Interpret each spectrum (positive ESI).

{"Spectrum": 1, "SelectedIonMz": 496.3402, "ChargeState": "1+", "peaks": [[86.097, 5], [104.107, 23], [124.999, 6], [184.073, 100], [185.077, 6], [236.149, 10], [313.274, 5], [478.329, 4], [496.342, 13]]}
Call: lysophosphatidylcholine; LPC 16:0; C24H50NO7P; [M+H]+. Retention 299 s.
Fragment ions: 496.342: precursor; 478.329: C24H49NO6P+; 313.274: C19H37O3+; 184.073: C5H15NO4P+; 124.999: C2H6O4P+; 104.107: C5H14NO+; 86.097: C5H12N+

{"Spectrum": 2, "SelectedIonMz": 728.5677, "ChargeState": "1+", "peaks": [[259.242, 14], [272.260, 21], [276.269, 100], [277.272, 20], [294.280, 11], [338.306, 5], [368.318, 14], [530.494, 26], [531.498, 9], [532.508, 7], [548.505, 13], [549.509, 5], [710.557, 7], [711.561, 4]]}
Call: Lipid HexCer 35:2;O3 (C41H77NO9, [M+H]+); chains and positions are not fixed. Retention 430 s.
Fragment ions: 710.557: C41H76NO8+; 548.505: C35H66NO3+; 532.508: C35H66NO2+; 530.494: C35H64NO2+; 338.306: C21H40NO2+; 294.280: C19H36NO+; 276.269: C19H34N+; 259.242: C19H31+

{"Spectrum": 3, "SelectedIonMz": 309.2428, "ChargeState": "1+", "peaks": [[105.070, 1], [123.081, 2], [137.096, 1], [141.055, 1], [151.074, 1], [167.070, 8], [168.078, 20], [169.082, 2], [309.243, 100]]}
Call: Composition C19H33O3+; not identified further. Retention 364 s.
Fragment ions: 309.243: precursor; 168.078: C9H12O3+•; 167.070: C9H11O3+; 151.074: C9H11O2+; 141.055: C7H9O3+; 137.096: C9H13O+; 123.081: C8H11O+; 105.070: C8H9+

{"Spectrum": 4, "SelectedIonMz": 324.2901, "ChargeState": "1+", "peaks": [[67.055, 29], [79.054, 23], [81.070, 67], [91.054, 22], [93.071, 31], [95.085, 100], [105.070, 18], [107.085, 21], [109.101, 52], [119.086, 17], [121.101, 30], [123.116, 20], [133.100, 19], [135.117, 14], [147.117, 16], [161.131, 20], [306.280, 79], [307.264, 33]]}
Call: Composition C20H38NO2+; not identified further. Retention 328 s.
Fragment ions: 307.264: C20H35O2+; 306.280: C20H36NO+; 147.117: C11H15+; 135.117: C10H15+; 133.100: C10H13+; 123.116: C9H15+; 121.101: C9H13+; 119.086: C9H11+; 109.101: C8H13+; 107.085: C8H11+; 105.070: C8H9+; 95.085: C7H11+; 93.071: C7H9+; 91.054: C7H7+; 81.070: C6H9+; 79.054: C6H7+; 67.055: C5H7+

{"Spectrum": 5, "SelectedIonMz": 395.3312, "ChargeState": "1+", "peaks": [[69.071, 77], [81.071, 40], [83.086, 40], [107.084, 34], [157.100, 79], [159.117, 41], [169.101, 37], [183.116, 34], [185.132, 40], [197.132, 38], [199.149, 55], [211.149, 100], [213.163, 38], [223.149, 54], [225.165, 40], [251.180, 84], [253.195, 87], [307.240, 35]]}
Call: Composition C28H43O+; not identified further. Retention 354 s.
Candidates, with the chance of each: Cerevisterol, CC(C)C(C)C=CC(C)C1CCC2C3=CC(O)C4(O)CC(O)CCC4(C)C3CCC21C as [M+H-2H2O]+: 0.17; ergosta-5,7,22,24(28)-tetraen-3beta-ol, C=C(C=CC(C)C1CCC2C3=CC=C4CC(O)CCC4(C)C3CCC21C)C(C)C as [M+H]+: 0.14; 2beta,3beta,12alpha-trihydroxyergosta-7,22-diene, CC(C)C(C)C=CC(C)C1CCC2C3=CCC4CC(O)C(O)CC4(C)C3CC(O)C21C as [M+H-2H2O]+: 0.06; none of these: 0.63
Fragment ions: 253.195: C19H25+; 251.180: C19H23+; 225.165: C17H21+; 223.149: C17H19+; 213.163: C16H21+; 211.149: C16H19+; 199.149: C15H19+; 197.132: C15H17+; 185.132: C14H17+; 183.116: C14H15+; 169.101: C13H13+; 159.117: C12H15+; 157.100: C12H13+; 83.086: C6H11+; 81.071: C6H9+; 69.071: C5H9+

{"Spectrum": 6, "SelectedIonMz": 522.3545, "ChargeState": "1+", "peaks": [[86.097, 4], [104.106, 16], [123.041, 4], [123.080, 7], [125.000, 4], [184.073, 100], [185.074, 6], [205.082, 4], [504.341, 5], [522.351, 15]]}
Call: LPC 18:1, C26H52NO7P, [M+H]+; lysophosphatidylcholine by its class-specific fragments. Retention 307 s.
Fragment ions: 522.351: precursor; 184.073: C5H15NO4P+; 125.000: C2H6O4P+; 123.080: C8H11O+; 104.106: C5H14NO+; 86.097: C5H12N+

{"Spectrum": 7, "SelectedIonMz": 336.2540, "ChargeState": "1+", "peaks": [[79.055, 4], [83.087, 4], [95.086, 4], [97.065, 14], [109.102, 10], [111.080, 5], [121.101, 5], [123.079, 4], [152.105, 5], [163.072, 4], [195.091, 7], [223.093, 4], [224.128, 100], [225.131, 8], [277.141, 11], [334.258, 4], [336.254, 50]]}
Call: Composition C20H34NO3+; not identified further. Retention 361 s.
Fragment ions: 336.254: precursor; 224.128: C12H18NO3+; 121.101: C9H13+; 111.080: C7H11O+; 109.102: C8H13+; 97.065: C6H9O+; 95.086: C7H11+

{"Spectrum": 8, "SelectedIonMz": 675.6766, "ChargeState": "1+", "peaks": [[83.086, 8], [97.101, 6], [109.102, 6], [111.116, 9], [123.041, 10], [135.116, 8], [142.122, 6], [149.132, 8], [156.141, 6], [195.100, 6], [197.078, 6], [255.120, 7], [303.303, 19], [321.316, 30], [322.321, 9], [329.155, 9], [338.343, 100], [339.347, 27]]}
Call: Composition C44H87N2O2+; not identified further. Retention 411 s.
Fragment ions: 338.343: C22H44NO+; 149.132: C11H17+; 142.122: C8H16NO+; 135.116: C10H15+; 111.116: C8H15+; 109.102: C8H13+; 97.101: C7H13+; 83.086: C6H11+

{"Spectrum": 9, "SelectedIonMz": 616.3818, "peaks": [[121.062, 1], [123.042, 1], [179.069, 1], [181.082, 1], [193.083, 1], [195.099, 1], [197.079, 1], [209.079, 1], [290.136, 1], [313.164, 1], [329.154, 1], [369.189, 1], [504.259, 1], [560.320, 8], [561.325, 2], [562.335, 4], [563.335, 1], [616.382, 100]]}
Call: No confident match or formula. Retention 383 s.

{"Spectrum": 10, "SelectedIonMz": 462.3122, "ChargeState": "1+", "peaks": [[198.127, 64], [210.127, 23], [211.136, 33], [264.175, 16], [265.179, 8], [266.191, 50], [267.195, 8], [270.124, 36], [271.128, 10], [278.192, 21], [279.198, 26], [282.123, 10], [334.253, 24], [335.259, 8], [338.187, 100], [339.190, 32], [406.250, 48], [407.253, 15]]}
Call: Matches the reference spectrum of echinulin. Formula C29H39N3O2, ion [M+H]+, structure C=CC(C)(C)c1[nH]c2c(CC=C(C)C)cc(CC=C(C)C)cc2c1CC1NC(=O)C(C)NC1=O. Retention 317 s.
Fragment ions: 406.250: C25H32N3O2+; 338.187: C20H24N3O2+; 334.253: C24H32N+; 282.123: C16H16N3O2+; 279.198: C20H25N+•; 270.124: C15H16N3O2+; 264.175: C19H22N+; 211.136: C15H17N+•; 210.127: C15H16N+; 198.127: C14H16N+

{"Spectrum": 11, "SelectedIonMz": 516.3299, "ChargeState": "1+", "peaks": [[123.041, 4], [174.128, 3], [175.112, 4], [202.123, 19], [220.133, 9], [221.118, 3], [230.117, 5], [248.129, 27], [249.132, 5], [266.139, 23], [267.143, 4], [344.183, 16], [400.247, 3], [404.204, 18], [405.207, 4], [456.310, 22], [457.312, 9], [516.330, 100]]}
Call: C28H47NNaO6+; most likely C28H47NO6 as [M+Na]+. No structure assigned. Retention 375 s.
Fragment ions: 516.330: precursor; 456.310: C28H42NO4+; 404.204: C20H31NNaO6+; 400.247: C22H35NNaO4+; 344.183: C18H27NNaO4+; 266.139: C14H20NO4+; 248.129: C14H18NO3+; 230.117: C14H16NO2+; 221.118: C13H17O3+; 220.133: C13H18NO2+; 202.123: C13H16NO+; 175.112: C12H15O+; 174.128: C12H16N+

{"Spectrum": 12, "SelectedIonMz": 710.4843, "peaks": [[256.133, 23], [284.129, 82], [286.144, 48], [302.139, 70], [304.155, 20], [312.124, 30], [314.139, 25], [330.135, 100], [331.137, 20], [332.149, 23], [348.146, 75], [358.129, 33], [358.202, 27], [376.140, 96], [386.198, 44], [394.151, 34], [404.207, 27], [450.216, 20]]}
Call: Unknown. Retention 398 s.

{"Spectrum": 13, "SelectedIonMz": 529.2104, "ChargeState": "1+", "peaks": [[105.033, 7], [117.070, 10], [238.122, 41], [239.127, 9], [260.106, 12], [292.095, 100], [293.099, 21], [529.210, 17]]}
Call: Formula C32H30N2O4, ion [M+Na]+. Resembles Asperphenamate (c1(C(=O)NC(Cc2ccccc2)C(=O)OCC(Cc2ccccc2)NC(=O)c2ccccc2)ccccc1) but not peak for peak; possibly an isomer. Retention 298 s.
Fragment ions: 529.210: precursor; 292.095: C16H15NNaO3+; 260.106: C18H14NO+; 238.122: C16H16NO+; 117.070: C9H9+; 105.033: C7H5O+

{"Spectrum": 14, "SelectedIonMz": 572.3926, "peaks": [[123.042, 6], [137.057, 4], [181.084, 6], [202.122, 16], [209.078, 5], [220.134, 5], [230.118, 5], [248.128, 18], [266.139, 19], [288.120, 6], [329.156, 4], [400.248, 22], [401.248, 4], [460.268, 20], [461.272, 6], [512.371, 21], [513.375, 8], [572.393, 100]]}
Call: Not annotated. Retention 409 s.

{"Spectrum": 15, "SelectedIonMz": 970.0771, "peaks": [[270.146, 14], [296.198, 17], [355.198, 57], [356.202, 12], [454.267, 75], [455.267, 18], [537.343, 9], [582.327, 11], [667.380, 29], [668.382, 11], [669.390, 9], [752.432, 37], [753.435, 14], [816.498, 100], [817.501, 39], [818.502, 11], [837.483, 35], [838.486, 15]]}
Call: Unknown. Retention 309 s.

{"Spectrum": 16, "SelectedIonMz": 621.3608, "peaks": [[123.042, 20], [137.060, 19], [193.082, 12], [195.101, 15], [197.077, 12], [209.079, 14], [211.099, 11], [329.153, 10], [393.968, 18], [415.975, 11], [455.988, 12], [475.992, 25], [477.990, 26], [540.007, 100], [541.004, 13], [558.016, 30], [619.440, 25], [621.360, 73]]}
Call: Unassigned. Retention 378 s.

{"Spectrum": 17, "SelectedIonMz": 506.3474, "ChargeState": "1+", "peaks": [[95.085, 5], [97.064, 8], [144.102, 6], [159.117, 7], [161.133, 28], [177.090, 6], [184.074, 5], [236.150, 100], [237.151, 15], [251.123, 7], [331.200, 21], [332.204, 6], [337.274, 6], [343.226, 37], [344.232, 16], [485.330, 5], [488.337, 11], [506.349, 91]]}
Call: LDGTS 19:5, C29H47NO6, [M+H]+; lyso-DGTS or lyso-DGTA betaine lipid by its class-specific fragments. The chain is known only by its carbons and double bonds. Retention 294 s.
Fragment ions: 488.337: C29H46NO5+; 343.226: C22H31O3+; 337.274: C21H37O3+; 236.150: C10H22NO5+; 161.133: C12H17+; 159.117: C12H15+; 144.102: C7H14NO2+; 97.064: C6H9O+; 95.085: C7H11+

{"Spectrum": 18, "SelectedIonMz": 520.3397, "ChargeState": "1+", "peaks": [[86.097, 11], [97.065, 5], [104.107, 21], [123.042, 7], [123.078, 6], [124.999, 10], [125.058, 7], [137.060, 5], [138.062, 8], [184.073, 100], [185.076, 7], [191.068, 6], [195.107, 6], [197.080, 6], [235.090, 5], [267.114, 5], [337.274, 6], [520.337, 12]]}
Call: Fragments are those of a lysophosphatidylcholine. Mass fits LPC 18:2, C26H50NO7P, as [M+H]+. Double-bond position and branching are not determined. Retention 293 s.
Fragment ions: 520.337: precursor; 337.274: C21H37O3+; 267.114: C14H20O3P+; 197.080: C10H13O4+; 184.073: C5H15NO4P+; 104.107: C5H14NO+; 97.065: C6H9O+; 86.097: C5H12N+

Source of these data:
Listed for the study as a whole: Acremonium antarcticum, Acremonium blochii, Acremonium furcatum, Acremonium persicinum
Instrument: impact HD
Preparation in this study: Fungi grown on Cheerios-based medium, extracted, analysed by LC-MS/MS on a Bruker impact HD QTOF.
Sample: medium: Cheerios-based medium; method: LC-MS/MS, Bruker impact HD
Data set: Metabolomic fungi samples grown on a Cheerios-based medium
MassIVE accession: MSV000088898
